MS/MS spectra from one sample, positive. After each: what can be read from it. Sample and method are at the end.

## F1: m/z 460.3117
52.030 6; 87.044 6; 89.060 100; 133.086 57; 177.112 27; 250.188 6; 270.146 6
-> Likely formula C20H42O10 ([M+NH4]+, ion C20H46NO10+). Estimated probability 0.97. Elutes at 200 s.
Chance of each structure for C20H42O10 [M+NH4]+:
OCCOCCOCCOCCOCCCCOCCOCCOCCOCCO: 0.48
PEG-10EO, CCOCCOCCOCCOCCOCCOCCOCCOCCOCCO: 0.08
other: 0.44
Peak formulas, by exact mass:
87.044 C4H7O2+
89.060 C4H9O2+
133.086 C6H13O3+
177.112 C8H17O4+

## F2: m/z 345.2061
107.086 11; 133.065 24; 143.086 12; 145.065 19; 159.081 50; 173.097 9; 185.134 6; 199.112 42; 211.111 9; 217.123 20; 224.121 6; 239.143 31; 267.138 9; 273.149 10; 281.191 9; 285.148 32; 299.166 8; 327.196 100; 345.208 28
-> Likely formula C21H28O4 ([M+H]+, ion C21H29O4+). Estimated probability 0.75. Elutes at 480 s.
Chance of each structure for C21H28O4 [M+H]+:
Methyl 15-hydroxy-7-oxodehydroabietate, COC(=O)C1(C)CCCC2(C)c3ccc(C(C)(C)O)cc3C(=O)CC12: 0.08
CC(C)c1cc2c(cc1C(=O)O)C1(C)CCCC(C)(C(=O)O)C1CC2: 0.07
CC12CCC3c4ccc(O)cc4CCC3C1C(CCC(=O)O)CC2O: 0.04
CCC(C)(O)c1ccc2c(c1)C(=O)CC1C(C)(C(=O)O)CCCC21C (in silico): 0.03
other: 0.78
Peak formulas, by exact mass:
107.086 C8H11+
133.065 C9H9O+
143.086 C11H11+
145.065 C10H9O+
159.081 C11H11O+
173.097 C12H13O+
199.112 C14H15O+
217.123 C14H17O2+
239.143 C17H19O+
273.149 C17H21O3+ loss of C4H8O
281.191 C20H25O+ loss of CH2O2 + H2O
327.196 C21H27O3+ loss of H2O
345.208 C21H29O4+ precursor

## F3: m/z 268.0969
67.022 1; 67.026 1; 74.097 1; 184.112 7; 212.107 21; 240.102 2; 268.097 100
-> The ion is C16H14NO3+. Estimated probability 1.00. Elutes at 542 s.
Chance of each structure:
Coumarin 343, O=C(O)c1cc2cc3c4c(c2oc1=O)CCCN4CCC3 as [M+H-H2O]+: 0.30
Cc1cc(=O)oc2c1c(=O)n1c3c(cccc23)CCC1 as [M+H]+: 0.04
other: 0.66
Peak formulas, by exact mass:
184.112 C13H14N+ loss of C3O3
212.107 C14H14NO+ loss of C2O2
240.102 C15H14NO2+ loss of CO
268.097 C16H14NO3+ precursor

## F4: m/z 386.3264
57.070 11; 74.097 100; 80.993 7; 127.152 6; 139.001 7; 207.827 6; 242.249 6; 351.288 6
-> The ion is C22H44NO4+. Estimated probability 0.99. Elutes at 570 s.
Peak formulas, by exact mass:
57.070 C4H9+
74.097 C4H12N+
242.249 C15H32NO+

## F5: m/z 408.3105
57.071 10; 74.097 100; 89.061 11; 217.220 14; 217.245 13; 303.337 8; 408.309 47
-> The ion is C24H42NO4+. Estimated probability 0.97. Elutes at 577 s.
Peak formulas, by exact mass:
57.071 C4H9+
74.097 C4H12N+
408.309 C24H42NO4+ precursor

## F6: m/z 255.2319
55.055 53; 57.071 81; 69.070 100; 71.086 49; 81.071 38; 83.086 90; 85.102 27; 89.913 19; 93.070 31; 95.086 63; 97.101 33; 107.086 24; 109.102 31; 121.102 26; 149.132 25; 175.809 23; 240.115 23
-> The ion is C16H31O2+. Estimated probability 1.00. Elutes at 610 s.
Peak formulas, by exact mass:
55.055 C4H7+
57.071 C4H9+
69.070 C5H9+
71.086 C5H11+
81.071 C6H9+
83.086 C6H11+
85.102 C6H13+
93.070 C7H9+
95.086 C7H11+
97.101 C7H13+
107.086 C8H11+
109.102 C8H13+
121.102 C9H13+

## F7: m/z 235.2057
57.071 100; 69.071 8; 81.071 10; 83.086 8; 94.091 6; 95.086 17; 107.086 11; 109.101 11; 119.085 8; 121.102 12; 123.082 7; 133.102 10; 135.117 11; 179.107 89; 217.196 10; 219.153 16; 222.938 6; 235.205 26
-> The ion is C16H27O+. Estimated probability 0.99. Elutes at 615 s.
Peak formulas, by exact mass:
57.071 C4H9+
69.071 C5H9+
81.071 C6H9+
83.086 C6H11+
95.086 C7H11+
107.086 C8H11+
109.101 C8H13+
119.085 C9H11+
121.102 C9H13+
133.102 C10H13+
135.117 C10H15+
217.196 C16H25+ loss of H2O
235.205 C16H27O+ precursor

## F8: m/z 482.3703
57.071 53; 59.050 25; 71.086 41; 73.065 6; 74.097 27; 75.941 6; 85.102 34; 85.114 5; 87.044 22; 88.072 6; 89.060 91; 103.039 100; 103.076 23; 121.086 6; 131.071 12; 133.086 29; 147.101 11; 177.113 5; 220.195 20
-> The ion is C24H52NO8+. Estimated probability 0.99. Elutes at 628 s.
Peak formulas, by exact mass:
57.071 C4H9+
59.050 C3H7O+
71.086 C5H11+
73.065 C4H9O+
85.102 C6H13+
87.044 C4H7O2+
89.060 C4H9O2+
103.039 C4H7O3+
103.076 C5H11O2+
121.086 C5H13O3+
131.071 C6H11O3+
133.086 C6H13O3+
147.101 C7H15O3+
177.113 C8H17O4+

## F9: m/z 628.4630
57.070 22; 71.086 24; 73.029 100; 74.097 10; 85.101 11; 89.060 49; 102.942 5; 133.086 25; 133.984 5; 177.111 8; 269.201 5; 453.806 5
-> Likely formula C31H62O11 ([M+NH4]+, ion C31H66NO11+). Estimated probability 0.97. Elutes at 642 s.
Peak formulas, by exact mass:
57.070 C4H9+
71.086 C5H11+
73.029 C3H5O2+
85.101 C6H13+
89.060 C4H9O2+
133.086 C6H13O3+

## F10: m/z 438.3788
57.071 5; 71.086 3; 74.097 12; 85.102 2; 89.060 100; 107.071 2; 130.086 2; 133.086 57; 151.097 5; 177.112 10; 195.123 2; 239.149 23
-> Likely formula C23H48O6 ([M+NH4]+, ion C23H52NO6+). Estimated probability 0.94. Elutes at 642 s.
Chance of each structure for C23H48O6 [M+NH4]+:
2-[2-[2-[2-(2-tridecoxyethoxy)ethoxy]ethoxy]ethoxy]ethanol, CCCCCCCCCCCCCOCCOCCOCCOCCOCCO: 0.19
CCCCCCCCCCCC(C)OCCOCCOCCOCCOCCO (in silico): 0.13
other: 0.68
Peak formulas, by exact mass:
57.071 C4H9+
151.097 C6H15O4+

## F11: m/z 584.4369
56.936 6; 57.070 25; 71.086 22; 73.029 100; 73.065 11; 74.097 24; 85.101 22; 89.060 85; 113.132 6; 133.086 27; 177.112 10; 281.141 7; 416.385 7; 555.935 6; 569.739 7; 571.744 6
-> The ion is C29H62NO10+. Estimated probability 0.99. Elutes at 643 s.
Peak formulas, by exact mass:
57.070 C4H9+
71.086 C5H11+
73.029 C3H5O2+
73.065 C4H9O+
85.101 C6H13+
89.060 C4H9O2+
113.132 C8H17+
133.086 C6H13O3+
177.112 C8H17O4+

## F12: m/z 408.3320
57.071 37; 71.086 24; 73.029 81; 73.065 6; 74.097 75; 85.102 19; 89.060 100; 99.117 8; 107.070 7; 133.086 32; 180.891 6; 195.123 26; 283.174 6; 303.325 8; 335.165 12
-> The ion is C21H46NO6+. Estimated probability 0.98. Elutes at 649 s.
Peak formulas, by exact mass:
57.071 C4H9+
71.086 C5H11+
73.029 C3H5O2+
73.065 C4H9O+
85.102 C6H13+
99.117 C7H15+
107.070 C4H11O3+
195.123 C8H19O5+

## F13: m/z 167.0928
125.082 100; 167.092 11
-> Likely formula C7H10N4O ([M+H]+, ion C7H11N4O+). Estimated probability 0.91. Elutes at 664 s.
Chance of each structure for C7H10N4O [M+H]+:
CC(=O)Nc1nnc(C)c(C)n1 (in silico): 0.09
CC(=O)Nc1ncc(C)c(N)n1 (in silico): 0.05
other: 0.86
Peak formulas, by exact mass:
125.082 C5H9N4+ loss of C2H2O
167.092 C7H11N4O+ precursor

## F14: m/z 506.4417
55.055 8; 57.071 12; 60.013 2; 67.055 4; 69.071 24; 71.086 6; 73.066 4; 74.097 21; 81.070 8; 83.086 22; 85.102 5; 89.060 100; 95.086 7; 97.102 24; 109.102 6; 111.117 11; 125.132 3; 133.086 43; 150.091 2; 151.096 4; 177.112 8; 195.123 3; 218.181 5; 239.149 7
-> The ion is C28H60NO6+. Likely class: Organooxygen compounds. Estimated probability 1.00. Elutes at 684 s.
Peak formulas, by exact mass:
55.055 C4H7+
57.071 C4H9+
67.055 C5H7+
69.071 C5H9+
71.086 C5H11+
81.070 C6H9+
83.086 C6H11+
85.102 C6H13+
95.086 C7H11+
97.102 C7H13+
109.102 C8H13+
111.117 C8H15+
239.149 C10H23O6+

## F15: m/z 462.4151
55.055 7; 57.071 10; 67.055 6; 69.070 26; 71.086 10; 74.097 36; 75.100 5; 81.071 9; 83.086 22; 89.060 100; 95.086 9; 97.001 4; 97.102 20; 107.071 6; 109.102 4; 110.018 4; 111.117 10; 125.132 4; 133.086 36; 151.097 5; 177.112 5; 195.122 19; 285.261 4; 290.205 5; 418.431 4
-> The ion is C26H56NO5+. Likely class: Organooxygen compounds. Estimated probability 0.95. Elutes at 685 s.
Peak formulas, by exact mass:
55.055 C4H7+
57.071 C4H9+
67.055 C5H7+
69.070 C5H9+
71.086 C5H11+
81.071 C6H9+
83.086 C6H11+
95.086 C7H11+
97.102 C7H13+
107.071 C4H11O3+
111.117 C8H15+
125.132 C9H17+
151.097 C6H15O4+

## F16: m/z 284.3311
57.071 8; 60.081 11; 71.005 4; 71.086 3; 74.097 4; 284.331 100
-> The ion is C19H42N+. Likely class: Organonitrogen compounds. Estimated probability 1.00. Elutes at 690 s.
Peak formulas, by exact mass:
57.071 C4H9+
60.081 C3H10N+
71.086 C5H11+
74.097 C4H12N+
284.331 C19H42N+ precursor

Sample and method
Mass spectrometer: Q Exactive HF
Run type: blank
Project: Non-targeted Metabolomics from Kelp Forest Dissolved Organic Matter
